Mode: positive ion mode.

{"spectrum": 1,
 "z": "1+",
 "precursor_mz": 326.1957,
 "ions": [[81.070,22,"C6H9+"],[93.070,19,"C7H9+"],[95.085,25,"C7H11+"],[105.070,19,"C8H9+"],[107.085,24,"C8H11+"],[109.065,16,"C7H9O+"],[109.101,19,"C8H13+"],[119.085,27,"C9H11+"],[121.101,22],[131.085,19,"C10H11+"],[133.101,56],[143.106,15,"C8H15O2+"],[145.101,25],[147.116,15,"C11H15+"],[157.101,15,"C12H13+"],[159.117,55],[161.132,21,"C12H17+"],[165.091,18,"C10H13O2+"],[185.132,16,"C14H17+"],[187.111,37],[203.143,20,"C14H19O+"],[205.122,100,"C13H17O2+"],[207.137,31,"C13H19O2+"],[227.142,17,"C16H19O+ loss of CH9NO4"],[231.137,33,"C15H19O2+ loss of C2H9NO3"],[245.153,40,"C16H21O2+ loss of CH7NO3"],[249.148,47,"C15H21O3+ loss of C2H7NO2"],[263.164,31,"C16H23O3+ loss of CH5NO2"],[273.148,45,"C17H21O3+ loss of 2 H2O + NH3"],[273.184,40],[277.143,15,"C16H21O4+ loss of CH7NO"],[291.158,85,"C17H23O4+ loss of H2O + NH3"],[291.194,43],[308.195,19],[309.168,55,"C17H25O5+ loss of NH3"],[309.205,16]]}
Call: C17H28NO5+; most likely C17H24O5 as [M+NH4]+. No structure assigned. Estimated probability 0.96. RT = 7.4 min

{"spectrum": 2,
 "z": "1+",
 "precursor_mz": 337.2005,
 "ions": [[81.070,24,"C6H9+"],[85.065,34,"C5H9O+"],[93.070,24,"C7H9+"],[95.085,33,"C7H11+"],[97.028,24,"C5H5O2+"],[99.044,22,"C5H7O2+"],[105.070,21,"C8H9+"],[107.085,31,"C8H11+"],[109.065,23,"C7H9O+"],[109.101,23,"C8H13+"],[119.085,31,"C9H11+"],[121.101,24],[123.080,22,"C8H11O+"],[125.096,17,"C8H13O+"],[131.085,22,"C10H11+"],[133.101,31],[135.080,18,"C9H11O+"],[135.116,16,"C10H15+"],[145.101,27],[147.116,20,"C11H15+"],[149.096,19,"C10H13O+"],[151.075,31,"C9H11O2+"],[159.117,26],[161.096,16,"C11H13O+"],[173.132,29,"C13H17+"],[175.111,21,"C12H15O+"],[189.127,59,"C13H17O+"],[201.127,100,"C14H17O+"],[207.137,17,"C13H19O2+"],[235.132,65,"C14H19O3+"],[273.184,18,"C18H25O2+ loss of CH2O2 + H2O"],[301.179,37,"C19H25O3+ loss of 2 H2O"],[301.215,22],[319.189,42,"C19H27O4+ loss of H2O"],[319.226,21],[337.199,92,"precursor"]]}
Call: The ion is C19H29O5+. Estimated probability 0.94. RT = 7.4 min

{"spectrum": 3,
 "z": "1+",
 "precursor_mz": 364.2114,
 "ions": [[81.070,6,"C6H9+"],[91.054,11,"C7H7+"],[93.070,12,"C7H9+"],[95.085,8,"C7H11+"],[105.070,15,"C8H9+"],[107.085,9,"C8H11+"],[111.044,11,"C6H7O2+"],[113.059,5,"C6H9O2+"],[117.070,6,"C9H9+"],[119.085,9,"C9H11+"],[125.059,12,"C7H9O2+"],[131.085,17,"C10H11+"],[139.075,40,"C8H11O2+"],[145.101,21],[153.091,22,"C9H13O2+"],[157.101,6,"C12H13+"],[159.117,5],[167.106,11,"C10H15O2+"],[173.132,11,"C13H17+"],[183.116,5,"C14H15+"],[185.132,12,"C14H17+"],[195.116,6,"C15H15+"],[215.107,6,"C14H15O2+"],[227.107,7],[237.164,6,"C18H21+"],[241.122,9],[255.174,5,"C18H23O+"],[265.158,7,"C19H21O+ loss of CH9NO4"],[271.168,44,"C18H23O2+ loss of C2H7NO3"],[283.168,100,"C19H23O2+ loss of CH7NO3"],[293.153,15,"C20H21O2+ loss of H9NO3"],[301.180,8,"C19H25O3+ loss of CH5NO2"],[311.163,61,"C20H23O3+ loss of 2 H2O + NH3"],[329.138,6],[329.174,47,"C20H25O4+ loss of H2O + NH3"],[347.185,17,"C20H27O5+ loss of NH3"]]}
Call: C20H30NO5+; most likely C20H26O5 as [M+NH4]+. No structure assigned. Estimated probability 0.99. RT = 7.4 min

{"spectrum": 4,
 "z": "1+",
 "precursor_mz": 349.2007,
 "ions": [[81.070,17,"C6H9+"],[93.070,20,"C7H9+"],[95.049,14,"C6H7O+"],[95.085,24,"C7H11+"],[97.065,14,"C6H9O+"],[99.044,16,"C5H7O2+"],[105.070,19,"C8H9+"],[107.085,25,"C8H11+"],[109.065,17,"C7H9O+"],[109.101,18,"C8H13+"],[119.085,17,"C9H11+"],[121.065,14,"C8H9O+"],[121.101,18],[123.080,18,"C8H11O+"],[131.085,13,"C10H11+"],[133.101,19],[135.080,17,"C9H11O+"],[145.101,17],[147.080,13,"C10H11O+"],[147.116,14,"C11H15+"],[149.096,17,"C10H13O+"],[151.075,13,"C9H11O2+"],[157.101,16,"C12H13+"],[159.116,19],[161.096,17,"C11H13O+"],[175.111,15,"C12H15O+"],[183.117,13,"C14H15+"],[267.173,13,"C19H23O+ loss of CH6O4"],[271.169,14,"C18H23O2+ loss of C2H6O3"],[285.184,29,"C19H25O2+ loss of CH2O2 + H2O"],[303.194,17,"C19H27O3+ loss of CH2O2"],[313.142,13],[313.179,30,"C20H25O3+ loss of 2 H2O"],[331.152,14],[331.190,54,"C20H27O4+ loss of H2O"],[349.198,100,"precursor"]]}
Call: C20H29O5+; most likely C20H28O5 as [M+H]+. No structure assigned. Estimated probability 0.87. RT = 7.4 min

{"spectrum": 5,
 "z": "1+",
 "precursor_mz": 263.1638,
 "ions": [[81.070,8,"C6H9+"],[93.070,6,"C7H9+"],[95.049,6,"C6H7O+"],[95.085,8,"C7H11+"],[105.070,9,"C8H9+"],[107.085,9,"C8H11+"],[109.101,6,"C8H13+"],[119.085,10,"C9H11+"],[121.101,7],[131.085,6,"C10H11+"],[133.101,10],[135.080,8,"C9H11O+"],[143.085,8,"C11H11+"],[145.101,8],[147.080,11,"C10H11O+"],[147.116,6,"C11H15+"],[157.101,11,"C12H13+"],[159.116,8],[161.096,12,"C11H13O+"],[171.116,8,"C13H15+ loss of C3H8O3"],[175.112,6,"C12H15O+ loss of C4H8O2"],[185.132,9,"C14H17+ loss of C2H6O3"],[189.090,9,"C12H13O2+ loss of C4H10O"],[189.127,6,"C13H17O+ loss of C3H6O2"],[199.111,8,"C14H15O+ loss of C2H8O2"],[199.148,13,"C15H19+ loss of CH2O2 + H2O"],[203.107,10,"C13H15O2+ loss of C3H8O"],[203.142,12,"C14H19O+ loss of C2H4O2"],[207.101,6,"C12H15O3+ loss of C4H8"],[217.123,12,"C14H17O2+ loss of C2H6O"],[217.158,19,"C15H21O+ loss of CH2O2"],[227.106,7],[227.142,6,"C16H19O+ loss of 2 H2O"],[245.117,18],[245.153,22,"C16H21O2+ loss of H2O"],[263.163,100,"precursor"]]}
Call: The ion is C16H23O3+. Estimated probability 1.00. RT = 7.5 min

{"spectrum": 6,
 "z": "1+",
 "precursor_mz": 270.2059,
 "ions": [[81.070,12,"C6H9+"],[85.065,20,"C5H9O+"],[91.054,3],[93.070,8,"C7H9+"],[95.085,9,"C7H11+"],[99.080,3],[105.070,22,"C8H9+"],[107.085,10,"C8H11+"],[109.101,5,"C8H13+"],[119.085,17,"C9H11+"],[121.101,8],[133.101,15],[135.116,3],[139.075,4,"C8H11O2+"],[147.116,8,"C11H15+"],[149.132,5,"C11H17+"],[153.091,9,"C9H13O2+"],[159.117,13],[161.132,100,"C12H17+"],[165.091,5],[167.106,4,"C10H15O2+"],[175.111,4,"C12H15O+ loss of C3H13NO2"],[177.127,4,"C12H17O+ loss of C3H11NO2"],[179.107,3],[189.127,5,"C13H17O+ loss of C2H11NO2"],[189.163,23,"C14H21+ loss of CH7NO3"],[193.122,4],[199.148,4],[207.137,10,"C13H19O2+ loss of C2H9NO"],[207.174,5,"C14H23O+ loss of CH5NO2"],[217.124,4],[217.158,19,"C15H21O+ loss of 2 H2O + NH3"],[235.133,9],[235.169,40,"C15H23O2+ loss of H2O + NH3"],[253.143,11],[253.179,6,"C15H25O3+ loss of NH3"]]}
Call: C15H28NO3+; most likely C15H24O3 as [M+NH4]+. No structure assigned. Likely class: Prenol lipids. Estimated probability 0.96. RT = 7.5 min

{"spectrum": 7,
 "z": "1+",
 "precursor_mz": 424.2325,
 "ions": [[81.070,2],[91.054,4],[93.070,4,"C7H9+"],[95.085,3],[99.044,2],[105.070,5,"C8H9+"],[107.085,3],[111.044,4,"C6H7O2+"],[117.070,2],[119.085,4],[125.059,4],[131.085,5,"C10H11+"],[139.075,12,"C8H11O2+"],[145.101,7],[153.091,6,"C9H13O2+"],[157.100,2],[159.116,2],[163.075,2],[167.106,4],[173.132,4],[183.117,2],[185.132,3],[191.106,2],[195.116,2],[215.106,2],[227.106,2],[237.163,2],[241.122,3],[265.158,2],[271.168,12,"C18H23O2+"],[283.168,21,"C19H23O2+"],[293.152,3],[311.163,11,"C20H23O3+"],[329.174,26,"C20H25O4+ loss of C2H9NO3"],[347.185,100,"C20H27O5+ loss of C2H7NO2"],[424.238,2]]}
Call: C22H34NO7+; most likely C22H30O7 as [M+NH4]+. No structure assigned. Estimated probability 0.97. RT = 7.5 min

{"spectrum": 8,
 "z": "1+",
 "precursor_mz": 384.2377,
 "ions": [[81.070,21,"C6H9+"],[93.070,20,"C7H9+"],[95.085,25,"C7H11+"],[99.044,18,"C5H7O2+"],[101.060,17,"C5H9O2+"],[107.085,27,"C8H11+"],[109.064,18,"C7H9O+"],[109.101,19,"C8H13+"],[117.091,18,"C6H13O2+"],[119.085,21,"C9H11+"],[121.101,20],[123.080,20,"C8H11O+"],[125.096,21,"C8H13O+"],[127.112,23,"C8H15O+"],[133.101,23],[135.080,25,"C9H11O+"],[149.023,21,"C8H5O3+"],[149.096,24,"C10H13O+"],[151.075,20,"C9H11O2+"],[159.117,18],[161.096,67,"C11H13O+"],[165.090,21,"C10H13O2+"],[173.132,18,"C13H17+"],[177.091,18,"C11H13O2+"],[205.122,19,"C13H17O2+"],[271.169,19,"C18H23O2+"],[285.184,39,"C19H25O2+ loss of CH9NO4"],[289.179,19,"C18H25O3+ loss of C2H9NO3"],[303.158,18,"C18H23O4+ loss of C2H11NO2"],[303.194,49,"C19H27O3+ loss of CH7NO3"],[313.178,34,"C20H25O3+ loss of H9NO3"],[331.189,79,"C20H27O4+ loss of 2 H2O + NH3"],[331.226,27],[349.162,31],[349.200,100,"C20H29O5+ loss of H2O + NH3"],[367.211,24,"C20H31O6+ loss of NH3"]]}
Call: C20H34NO6+; most likely C20H30O6 as [M+NH4]+. No structure assigned. Estimated probability 0.97. RT = 7.6 min

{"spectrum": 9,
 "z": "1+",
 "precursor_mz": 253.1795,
 "ions": [[81.070,43,"C6H9+"],[85.065,50,"C5H9O+"],[93.070,41,"C7H9+"],[95.085,50,"C7H11+"],[97.065,24,"C6H9O+"],[99.044,32,"C5H7O2+"],[105.070,57,"C8H9+"],[107.085,73,"C8H11+"],[109.065,26,"C7H9O+"],[109.101,38,"C8H13+"],[119.085,70,"C9H11+"],[121.101,46],[123.080,26,"C8H11O+"],[133.101,69],[135.080,26,"C9H11O+"],[135.117,26,"C10H15+"],[147.116,57,"C11H15+"],[149.096,26,"C10H13O+"],[157.101,35,"C12H13+ loss of C3H12O3"],[159.116,62],[161.096,28],[161.132,98,"C12H17+ loss of C3H8O3"],[175.111,41,"C12H15O+ loss of C3H10O2"],[175.148,33,"C13H19+ loss of C2H6O3"],[179.106,24,"C11H15O2+ loss of C4H10O"],[189.127,43,"C13H17O+ loss of C2H8O2"],[189.163,50,"C14H21+ loss of CH2O2 + H2O"],[193.122,38,"C12H17O2+ loss of C3H8O"],[199.148,43,"C15H19+ loss of 3 H2O"],[207.138,45,"C13H19O2+ loss of C2H6O"],[207.174,26,"C14H23O+ loss of CH2O2"],[217.123,40],[217.158,74,"C15H21O+ loss of 2 H2O"],[235.132,68],[235.169,100,"C15H23O2+ loss of H2O"],[253.179,45,"precursor"]]}
Call: C15H25O3+; most likely C15H24O3 as [M+H]+. No structure assigned. Estimated probability 0.72. RT = 7.6 min

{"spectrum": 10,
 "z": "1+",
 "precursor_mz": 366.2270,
 "ions": [[81.070,7,"C6H9+"],[91.054,8,"C7H7+"],[93.070,7,"C7H9+"],[95.085,10,"C7H11+"],[105.070,18,"C8H9+"],[107.085,6,"C8H11+"],[109.101,4,"C8H13+"],[111.044,33,"C6H7O2+"],[119.085,13,"C9H11+"],[125.059,6,"C7H9O2+"],[131.085,4,"C10H11+"],[133.101,10],[139.075,9,"C8H11O2+"],[145.101,6],[147.117,4,"C11H15+"],[153.091,8,"C9H13O2+"],[157.101,5,"C12H13+"],[167.106,5,"C10H15O2+"],[181.122,5,"C11H17O2+"],[185.132,5,"C14H17+"],[187.148,9,"C14H19+"],[191.106,8,"C12H15O2+"],[203.106,4,"C13H15O2+"],[205.122,14,"C13H17O2+"],[215.106,5],[217.122,12,"C14H17O2+"],[229.122,16],[267.173,4,"C19H23O+ loss of CH9NO4"],[285.148,10,"C18H21O3+ loss of C2H11NO2"],[285.184,97,"C19H25O2+ loss of CH7NO3"],[295.168,14,"C20H23O2+ loss of H9NO3"],[303.194,4,"C19H27O3+ loss of CH5NO2"],[313.178,35,"C20H25O3+ loss of 2 H2O + NH3"],[331.155,6],[331.189,100,"C20H27O4+ loss of H2O + NH3"],[349.200,12,"C20H29O5+ loss of NH3"]]}
Call: C20H32NO5+; most likely C20H28O5 as [M+NH4]+. No structure assigned. Likely class: Prenol lipids. Estimated probability 1.00. RT = 7.6 min.
Chance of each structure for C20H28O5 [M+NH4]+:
- CC1CC(O)C2(C)C(C(=O)O)=CCCC2C1(C)CCC1=CCOC1=O: 14%
- CC1=CCCC2C1(C(=O)O)CCC(C)C2(C)CCC1=CC(O)OC1=O: 4%
- not listed: 82%

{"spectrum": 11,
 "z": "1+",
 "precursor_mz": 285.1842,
 "ions": [[81.070,19,"C6H9+"],[83.049,13,"C5H7O+"],[91.054,18,"C7H7+"],[93.070,15,"C7H9+"],[95.085,25,"C7H11+"],[105.070,38,"C8H9+"],[107.085,18,"C8H11+"],[109.101,14,"C8H13+"],[111.044,72,"C6H7O2+"],[119.085,33,"C9H11+"],[121.101,10],[125.059,8,"C7H9O2+"],[131.085,10,"C10H11+"],[133.101,30],[139.075,14,"C8H11O2+"],[143.085,8,"C11H11+"],[145.101,15],[147.116,14,"C11H15+"],[153.091,14,"C9H13O2+"],[157.101,11,"C12H13+"],[159.116,9],[161.132,7,"C12H17+"],[171.117,7,"C13H15+"],[173.132,7,"C13H17+"],[175.148,7,"C13H19+"],[183.116,13,"C14H15+"],[185.132,10,"C14H17+"],[187.148,20,"C14H19+ loss of C5H6O2"],[191.106,7,"C12H15O2+ loss of C7H10"],[207.138,6,"C13H19O2+ loss of C6H6"],[211.112,7,"C15H15O+ loss of C4H10O"],[217.122,16,"C14H17O2+ loss of C5H8"],[221.154,7,"C14H21O2+ loss of C5H4"],[229.122,23,"C15H17O2+ loss of C4H8"],[267.140,15],[285.185,100,"precursor"]]}
Call: The ion is C19H25O2+. Estimated probability 0.98. RT = 7.6 min

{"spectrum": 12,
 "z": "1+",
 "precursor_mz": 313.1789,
 "ions": [[79.054,12,"C6H7+"],[81.070,32,"C6H9+"],[91.054,37,"C7H7+"],[93.070,27,"C7H9+"],[95.085,38,"C7H11+"],[105.070,49,"C8H9+"],[107.085,27,"C8H11+"],[109.101,22,"C8H13+"],[111.044,38,"C6H7O2+"],[119.085,41,"C9H11+"],[121.101,21],[125.060,12,"C7H9O2+"],[131.085,18,"C10H11+"],[133.101,30],[139.075,19,"C8H11O2+"],[143.085,15,"C11H11+"],[145.101,19],[147.080,13,"C10H11O+"],[147.117,17,"C11H15+"],[153.091,17,"C9H13O2+"],[157.101,21,"C12H13+"],[159.117,17],[161.096,19,"C11H13O+"],[167.106,11,"C10H15O2+"],[171.116,12,"C13H15+"],[191.106,12,"C12H15O2+"],[203.106,12,"C13H15O2+"],[205.122,36,"C13H17O2+"],[217.122,12,"C14H17O2+ loss of C6H8O"],[229.122,15,"C15H17O2+ loss of C5H8O"],[267.175,13,"C19H23O+ loss of CH2O2"],[277.179,14],[285.148,38,"C18H21O3+ loss of C2H4"],[285.184,23,"C19H25O2+ loss of CO"],[295.170,36,"C20H23O2+ loss of H2O"],[313.180,100,"precursor"]]}
Call: The ion is C20H25O3+. Estimated probability 0.98. May be an in-source fragment of scan 8. RT = 7.6 min

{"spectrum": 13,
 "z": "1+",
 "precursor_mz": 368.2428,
 "ions": [[93.070,9,"C7H9+"],[95.085,11,"C7H11+"],[99.044,7,"C5H7O2+"],[105.070,8,"C8H9+"],[107.085,10,"C8H11+"],[109.065,9,"C7H9O+"],[109.101,8,"C8H13+"],[113.096,8,"C7H13O+"],[119.085,8,"C9H11+"],[121.101,9],[131.085,8,"C10H11+"],[133.101,11],[145.064,23,"C10H9O+"],[145.101,8],[147.117,7,"C11H15+"],[149.096,8,"C10H13O+"],[159.117,10],[171.116,8,"C13H15+"],[183.137,11,"C11H19O2+"],[227.143,9],[259.168,8,"C17H23O2+"],[269.153,9,"C18H21O2+ loss of C2H13NO3"],[269.189,17,"C19H25O+ loss of CH9NO4"],[273.150,8],[275.164,10,"C17H23O3+ loss of C3H11NO2"],[287.163,22,"C18H23O3+ loss of C2H11NO2"],[287.199,22,"C19H27O2+ loss of CH7NO3"],[297.184,14,"C20H25O2+ loss of H9NO3"],[305.174,17,"C18H25O4+ loss of C2H9NO"],[315.157,14],[315.195,33,"C20H27O3+ loss of 2 H2O + NH3"],[319.153,9],[333.168,30],[333.205,100,"C20H29O4+ loss of H2O + NH3"],[351.178,18],[351.217,11]]}
Call: C20H34NO5+; most likely C20H30O5 as [M+NH4]+. No structure assigned. Estimated probability 0.98. RT = 7.7 min

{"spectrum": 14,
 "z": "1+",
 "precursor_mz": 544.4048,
 "ions": [[81.070,5,"C6H9+"],[83.049,3],[85.065,3],[87.044,3],[93.070,3],[95.049,3],[95.085,4],[97.065,5,"C6H9O+"],[99.044,3],[99.080,6,"C6H11O+"],[101.059,12,"C5H9O2+"],[101.096,7,"C6H13O+"],[103.075,58,"C5H11O2+"],[105.070,3],[107.085,5,"C8H11+"],[109.064,3],[109.101,4,"C8H13+"],[115.075,19,"C6H11O2+"],[117.054,3],[117.091,100,"C6H13O2+"],[121.101,4],[123.080,3],[131.070,5,"C6H11O3+"],[135.080,3],[145.101,3],[147.117,3],[151.075,3],[161.117,25,"C8H17O3+"],[175.133,38,"C9H19O3+"],[219.159,15,"C11H23O4+"],[233.174,11,"C12H25O4+"],[277.199,3],[291.216,3],[447.347,7],[509.254,3],[527.378,6,"C26H55O10+ loss of NH3"]]}
Call: C26H58NO10+; most likely C26H54O10 as [M+NH4]+. No structure assigned. Estimated probability 0.97. RT = 7.7 min.
Chance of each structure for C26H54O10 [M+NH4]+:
- CC(O)COC(C)COC(C)COC(C)COC(C)COC(C)COC(C)COC(C)COCCO (in silico): 15%
- CCOCC(O)COC(C)COC(C)COC(C)COC(C)COC(C)COC(C)COC(C)CO: 5%
- CC(CO)OCC(C)OCC(C)OCC(C)OCC(C)OCC(C)OCC(C)OCC(C)OCCO (in silico): 5%
- not listed: 75%

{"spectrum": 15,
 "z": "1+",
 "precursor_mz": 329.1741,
 "ions": [[79.054,21,"C6H7+"],[81.070,39,"C6H9+"],[91.054,31,"C7H7+"],[93.070,52,"C7H9+"],[95.085,46,"C7H11+"],[105.070,51,"C8H9+"],[107.085,41,"C8H11+"],[109.101,31,"C8H13+"],[111.044,26,"C6H7O2+"],[111.080,18,"C7H11O+"],[117.070,18,"C9H9+"],[119.085,48,"C9H11+"],[121.065,23,"C8H9O+"],[121.101,33],[131.085,42,"C10H11+"],[133.101,28],[135.080,23,"C9H11O+"],[135.116,21,"C10H15+"],[139.075,36,"C8H11O2+"],[143.085,20,"C11H11+"],[145.101,48],[147.116,18,"C11H15+"],[153.091,20,"C9H13O2+"],[157.101,22,"C12H13+"],[159.116,28],[163.075,20,"C10H11O2+"],[167.106,17,"C10H15O2+"],[171.116,18,"C13H15+"],[173.132,25,"C13H17+"],[283.169,43,"C19H23O2+ loss of CH2O2"],[293.152,18,"C20H21O2+ loss of 2 H2O"],[294.177,19],[311.126,24],[311.163,66,"C20H23O3+ loss of H2O"],[311.202,37],[329.174,100,"precursor"]]}
Call: The ion is C20H25O4+. Estimated probability 0.99. RT = 7.8 min

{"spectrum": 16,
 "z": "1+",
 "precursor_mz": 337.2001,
 "ions": [[81.070,20,"C6H9+"],[93.070,15,"C7H9+"],[95.085,16,"C7H11+"],[99.080,34,"C6H11O+"],[105.070,13,"C8H9+"],[107.085,15,"C8H11+"],[109.065,12,"C7H9O+"],[109.101,17,"C8H13+"],[119.085,15,"C9H11+"],[121.101,17],[123.080,12,"C8H11O+"],[127.075,70,"C7H11O2+"],[131.085,10,"C10H11+"],[133.101,15],[135.080,10,"C9H11O+"],[135.116,11,"C10H15+"],[145.101,19],[147.116,14,"C11H15+"],[149.096,10,"C10H13O+"],[151.075,16,"C9H11O2+"],[157.101,11,"C12H13+"],[159.117,17],[163.111,10,"C11H15O+"],[171.116,12,"C13H15+"],[173.132,12,"C13H17+"],[175.112,10,"C12H15O+"],[227.179,10,"C17H23+"],[235.132,26,"C14H19O3+"],[255.174,13,"C18H23O+ loss of CH6O4"],[273.185,27,"C18H25O2+ loss of CH2O2 + H2O"],[283.169,11,"C19H23O2+ loss of 3 H2O"],[291.195,13,"C18H27O3+ loss of CH2O2"],[301.180,28,"C19H25O3+ loss of 2 H2O"],[301.216,9],[319.190,23,"C19H27O4+ loss of H2O"],[337.200,100,"precursor"]]}
Call: Ion formula probably C19H29O5+. Estimated probability 0.82. RT = 7.8 min

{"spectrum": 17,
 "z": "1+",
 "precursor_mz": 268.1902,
 "ions": [[81.070,5,"C6H9+"],[85.065,16],[93.070,2,"C7H9+"],[95.085,3,"C7H11+"],[105.070,7,"C8H9+"],[107.085,3,"C8H11+"],[119.085,6,"C9H11+"],[121.101,2],[131.085,7,"C10H11+"],[133.101,6],[135.116,5,"C10H15+"],[145.101,9],[147.116,8,"C11H15+"],[157.101,9,"C12H13+"],[159.116,39],[161.132,23,"C12H17+"],[163.148,6,"C12H19+"],[173.096,5,"C12H13O+ loss of C3H13NO2"],[173.132,3,"C13H17+ loss of C2H9NO3"],[175.111,2,"C12H15O+ loss of C3H11NO2"],[177.091,3],[177.127,12,"C12H17O+ loss of C3H9NO2"],[187.148,58,"C14H19+ loss of CH7NO3"],[191.143,2,"C13H19O+ loss of C2H7NO2"],[201.091,6],[205.121,4,"C13H17O2+ loss of C2H9NO"],[205.158,60,"C14H21O+ loss of CH5NO2"],[215.143,5,"C15H19O+ loss of 2 H2O + NH3"],[222.148,3],[227.104,4],[233.115,3],[233.153,100,"C15H21O2+ loss of H2O + NH3"],[236.164,3],[250.179,3],[251.163,17,"C15H23O3+ loss of NH3"],[268.188,9,"precursor"]]}
Call: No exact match. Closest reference: parthenolide, C=C1C(=O)OC2C1CCC(C)=CCCC1(C)OC21 ([M+NH4]+ 266.1751), shifted by +2.0157 (+H2). Ion C15H26NO3+, neutral C15H22O3. The formula is firmer than the structure. RT = 7.8 min

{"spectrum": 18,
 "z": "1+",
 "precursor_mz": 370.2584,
 "ions": [[81.070,9,"C6H9+"],[93.070,11,"C7H9+"],[95.085,9,"C7H11+"],[105.070,9,"C8H9+"],[107.085,12,"C8H11+"],[109.101,11,"C8H13+"],[119.085,9,"C9H11+"],[121.101,15],[123.116,23,"C9H15+"],[131.085,9,"C10H11+"],[133.101,16],[145.101,17],[147.117,9,"C11H15+"],[149.023,20,"C8H5O3+"],[149.096,10,"C10H13O+"],[159.117,11],[183.116,8,"C14H15+"],[197.132,12,"C15H17+"],[201.163,25,"C15H21+"],[209.116,16,"C12H17O3+"],[211.148,30],[243.210,8,"C18H27+"],[247.169,16],[253.194,34,"C19H25+"],[257.153,11,"C17H21O2+"],[261.148,10],[271.169,9,"C18H23O2+ loss of C2H13NO3"],[271.204,55,"C19H27O+ loss of CH9NO4"],[289.179,13,"C18H25O3+ loss of C2H11NO2"],[289.215,24,"C19H29O2+ loss of CH7NO3"],[299.199,31],[317.174,13],[317.210,100,"C20H29O3+ loss of 2 H2O + NH3"],[335.184,22],[335.221,40,"C20H31O4+ loss of H2O + NH3"],[353.194,9]]}
Call: C20H36NO5+; most likely C20H32O5 as [M+NH4]+. No structure assigned. Estimated probability 0.96. RT = 7.8 min
